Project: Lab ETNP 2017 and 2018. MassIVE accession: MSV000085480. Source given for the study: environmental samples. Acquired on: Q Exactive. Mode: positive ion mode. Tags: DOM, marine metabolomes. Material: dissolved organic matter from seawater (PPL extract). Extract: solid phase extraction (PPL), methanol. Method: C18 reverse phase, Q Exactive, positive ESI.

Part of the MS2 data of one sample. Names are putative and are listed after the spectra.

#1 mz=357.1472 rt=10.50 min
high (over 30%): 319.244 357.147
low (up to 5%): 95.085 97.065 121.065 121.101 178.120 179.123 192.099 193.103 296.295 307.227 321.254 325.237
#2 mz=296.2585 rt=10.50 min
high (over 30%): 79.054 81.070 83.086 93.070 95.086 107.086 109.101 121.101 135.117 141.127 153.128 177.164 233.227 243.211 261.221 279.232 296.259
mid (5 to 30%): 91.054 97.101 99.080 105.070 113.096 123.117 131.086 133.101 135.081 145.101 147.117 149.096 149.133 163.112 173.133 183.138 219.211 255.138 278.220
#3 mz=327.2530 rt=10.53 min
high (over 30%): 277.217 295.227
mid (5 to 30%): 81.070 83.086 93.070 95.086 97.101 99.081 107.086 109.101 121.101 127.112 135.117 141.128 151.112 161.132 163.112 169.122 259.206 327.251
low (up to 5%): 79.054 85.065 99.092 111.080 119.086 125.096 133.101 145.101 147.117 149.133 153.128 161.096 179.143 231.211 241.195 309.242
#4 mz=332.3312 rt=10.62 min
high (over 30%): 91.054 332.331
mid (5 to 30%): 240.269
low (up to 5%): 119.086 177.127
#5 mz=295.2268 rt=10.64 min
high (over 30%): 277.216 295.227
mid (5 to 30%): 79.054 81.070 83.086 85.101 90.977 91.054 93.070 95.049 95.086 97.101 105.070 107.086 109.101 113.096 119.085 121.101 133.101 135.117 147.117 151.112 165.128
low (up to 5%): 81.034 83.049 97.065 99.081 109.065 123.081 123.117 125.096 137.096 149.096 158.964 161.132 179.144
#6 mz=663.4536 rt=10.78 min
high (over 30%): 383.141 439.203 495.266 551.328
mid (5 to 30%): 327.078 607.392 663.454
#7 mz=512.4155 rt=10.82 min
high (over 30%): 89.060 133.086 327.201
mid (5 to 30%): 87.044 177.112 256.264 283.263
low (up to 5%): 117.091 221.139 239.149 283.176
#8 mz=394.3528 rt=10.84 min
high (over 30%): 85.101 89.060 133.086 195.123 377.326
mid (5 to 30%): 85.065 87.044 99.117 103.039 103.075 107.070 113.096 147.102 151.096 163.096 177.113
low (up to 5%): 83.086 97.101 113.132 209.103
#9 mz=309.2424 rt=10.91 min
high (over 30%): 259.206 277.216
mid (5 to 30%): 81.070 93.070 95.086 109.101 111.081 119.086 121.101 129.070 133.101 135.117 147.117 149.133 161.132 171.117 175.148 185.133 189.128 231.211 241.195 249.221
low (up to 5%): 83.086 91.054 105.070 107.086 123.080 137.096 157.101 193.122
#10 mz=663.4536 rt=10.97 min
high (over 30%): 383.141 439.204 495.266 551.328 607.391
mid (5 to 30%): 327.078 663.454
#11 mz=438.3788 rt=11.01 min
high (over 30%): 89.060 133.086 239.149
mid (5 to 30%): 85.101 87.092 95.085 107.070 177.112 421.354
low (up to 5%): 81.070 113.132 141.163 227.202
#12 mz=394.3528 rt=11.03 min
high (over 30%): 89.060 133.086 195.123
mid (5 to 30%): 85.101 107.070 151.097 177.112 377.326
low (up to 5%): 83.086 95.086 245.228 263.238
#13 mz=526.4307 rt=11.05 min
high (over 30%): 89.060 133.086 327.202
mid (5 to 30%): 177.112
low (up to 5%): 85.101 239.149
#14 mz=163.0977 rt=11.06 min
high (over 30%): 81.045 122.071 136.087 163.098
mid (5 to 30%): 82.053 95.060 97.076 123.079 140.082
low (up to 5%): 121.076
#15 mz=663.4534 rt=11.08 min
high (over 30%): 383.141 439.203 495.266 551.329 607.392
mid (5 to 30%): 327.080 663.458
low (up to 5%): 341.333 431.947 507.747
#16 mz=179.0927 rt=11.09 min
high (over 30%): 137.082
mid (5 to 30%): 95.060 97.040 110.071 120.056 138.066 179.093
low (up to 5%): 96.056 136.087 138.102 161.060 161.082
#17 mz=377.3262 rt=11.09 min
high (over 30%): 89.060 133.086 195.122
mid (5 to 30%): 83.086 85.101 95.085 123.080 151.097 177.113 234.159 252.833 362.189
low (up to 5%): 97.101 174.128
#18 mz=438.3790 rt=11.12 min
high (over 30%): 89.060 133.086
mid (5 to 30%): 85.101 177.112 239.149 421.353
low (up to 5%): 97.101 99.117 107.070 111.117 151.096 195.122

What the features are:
1 (357.1472): No annotation.
2 (296.2585): Ion formula C18H34NO2+; adduct and structure open.
3 (327.2530): C19H35O4+; most likely C19H34O4 as [M+H]+. No structure assigned. Likely class: Fatty Acyls.
Candidates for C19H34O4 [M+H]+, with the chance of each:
- CCCCCC(=O)CCCC(=O)CCCCCCCC(=O)OC (in silico) 0.09
- methyl 9,12-dioxooctadecanoate, CCCCCCC(=O)CCC(=O)CCCCCCCC(=O)OC 0.07
- not listed 0.84
4 (332.3312): Main product ions: 240.269 C16H34N+, 119.086 C9H11+, 91.054 C7H7+. Benzyl-dimethyl-tetradecylammonium, CCCCCCCCCCCCCC[N+](C)(C)Cc1ccccc1 or a close isomer (C23H42N, [M]+). Likely class: Benzene and substituted derivatives.
Candidates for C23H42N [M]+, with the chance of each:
- Benzyl-dimethyl-tetradecylammonium, CCCCCCCCCCCCCC[N+](C)(C)Cc1ccccc1 0.99
- not listed 0.01
5 (295.2268): Ion formula C18H31O3+; adduct and structure open.
6 (663.4536): Fragments: 495.266 C30H40O4P+, 439.203 C26H32O4P+. C42H63O4P, seen as [M+H]+. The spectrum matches Tris(2,4-di-tert-butylphenyl)phosphate, CC(C)(C)c1ccc(OP(=O)(Oc2ccc(C(C)(C)C)cc2C(C)(C)C)Oc2ccc(C(C)(C)C)cc2C(C)(C)C)c(C(C)(C)C)c1 (MSI level 2). Compound class: Organic acids and derivatives > Organic phosphoric acids and derivatives.
7 (512.4155): C26H58NO8+; most likely C26H54O8 as [M+NH4]+. No structure assigned. Likely class: Organooxygen compounds.
Candidates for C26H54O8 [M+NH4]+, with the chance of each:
- Dodecylheptaglycol, CCCCCCCCCCCCOCCOCCOCCOCCOCCOCCOCCO 0.30
- CCCCCCCCCCC(C)OCCOCCOCCOCCOCCOCCOCCO (in silico) 0.05
- not listed 0.65
8 (394.3528): C21H48NO5+; most likely C21H44O5 as [M+NH4]+. No structure assigned. Likely class: Organooxygen compounds.
Candidates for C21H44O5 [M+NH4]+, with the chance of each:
- 2-[2-[2-(2-tridecoxyethoxy)ethoxy]ethoxy]ethanol, CCCCCCCCCCCCCOCCOCCOCCOCCO 0.39
- 2-[2-[2-[2-(11-methyldodecoxy)ethoxy]ethoxy]ethoxy]ethanol, CC(C)CCCCCCCCCCOCCOCCOCCOCCO 0.11
- CCCCCCCCCC(C)CCOCCOCCOCCOCCO (in silico) 0.03
- not listed 0.47
9 (309.2424): Ion formula C19H33O3+; adduct and structure open.
10 (663.4536): Peaks explained: 551.328 C34H48O4P+, 495.266 C30H40O4P+, 439.204 C26H32O4P+. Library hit: Tris(2,4-di-tert-butylphenyl)phosphate; C42H63O4P; [M+H]+; c1(C(C)(C)C)cc(C(C)(C)C)ccc1OP(=O)(Oc1ccc(C(C)(C)C)cc1C(C)(C)C)Oc1ccc(C(C)(C)C)cc1C(C)(C)C. Belongs to Organic acids and derivatives > Organic phosphoric acids and derivatives.
11 (438.3788): C23H52NO6+; most likely C23H48O6 as [M+NH4]+. No structure assigned. Likely class: Organooxygen compounds.
Candidates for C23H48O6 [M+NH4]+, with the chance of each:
- 2-[2-[2-[2-(2-tridecoxyethoxy)ethoxy]ethoxy]ethoxy]ethanol, CCCCCCCCCCCCCOCCOCCOCCOCCOCCO 0.30
- not listed 0.70
12 (394.3528): Fragment formulas: 377.326 C21H45O5+, 195.123 C8H19O5+, 85.101 C6H13+. C21H48NO5+; most likely C21H44O5 as [M+NH4]+. No structure assigned. Likely class: Organooxygen compounds.
Candidates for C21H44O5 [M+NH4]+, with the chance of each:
- 2-[2-[2-(2-tridecoxyethoxy)ethoxy]ethoxy]ethanol, CCCCCCCCCCCCCOCCOCCOCCOCCO 0.13
- 2-[2-[2-(2-tridecan-7-yloxyethoxy)ethoxy]ethoxy]ethanol, CCCCCCC(CCCCCC)OCCOCCOCCOCCO 0.06
- CCCCCCCCCCCC(C)OCCOCCOCCOCCO (in silico) 0.04
- not listed 0.77
13 (526.4307): C27H60NO8+; most likely C27H56O8 as [M+NH4]+. No structure assigned. Likely class: Organooxygen compounds.
Candidates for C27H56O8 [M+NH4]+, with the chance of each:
- CCCCCCCCCCCCCOCCOCCOCCOCCOCCOCCOCCO 0.19
- CCCCCCCCCCCC(C)OCCOCCOCCOCCOCCOCCOCCO (in silico) 0.10
- not listed 0.71
14 (163.0977): Ion formula C8H11N4+; adduct and structure open.
15 (663.4534): Neutral formula C42H63O4P ([M+H]+); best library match Tris(2,4-di-tert-butylphenyl)phosphate, SMILES CC(C)(C)c1ccc(OP(=O)(Oc2ccc(C(C)(C)C)cc2C(C)(C)C)Oc2ccc(C(C)(C)C)cc2C(C)(C)C)c(C(C)(C)C)c1. (Organic acids and derivatives > Organic phosphoric acids and derivatives)
16 (179.0927): Ion formula C8H11N4O+; adduct and structure open.
17 (377.3262): Ion formula C21H45O5+; adduct and structure open. Likely class: Organooxygen compounds.
18 (438.3790): C23H52NO6+; most likely C23H48O6 as [M+NH4]+. No structure assigned. Likely class: Organooxygen compounds.
Candidates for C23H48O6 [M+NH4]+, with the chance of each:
- 2-[2-[2-[2-(2-tridecoxyethoxy)ethoxy]ethoxy]ethoxy]ethanol, CCCCCCCCCCCCCOCCOCCOCCOCCOCCO 0.30
- not listed 0.70
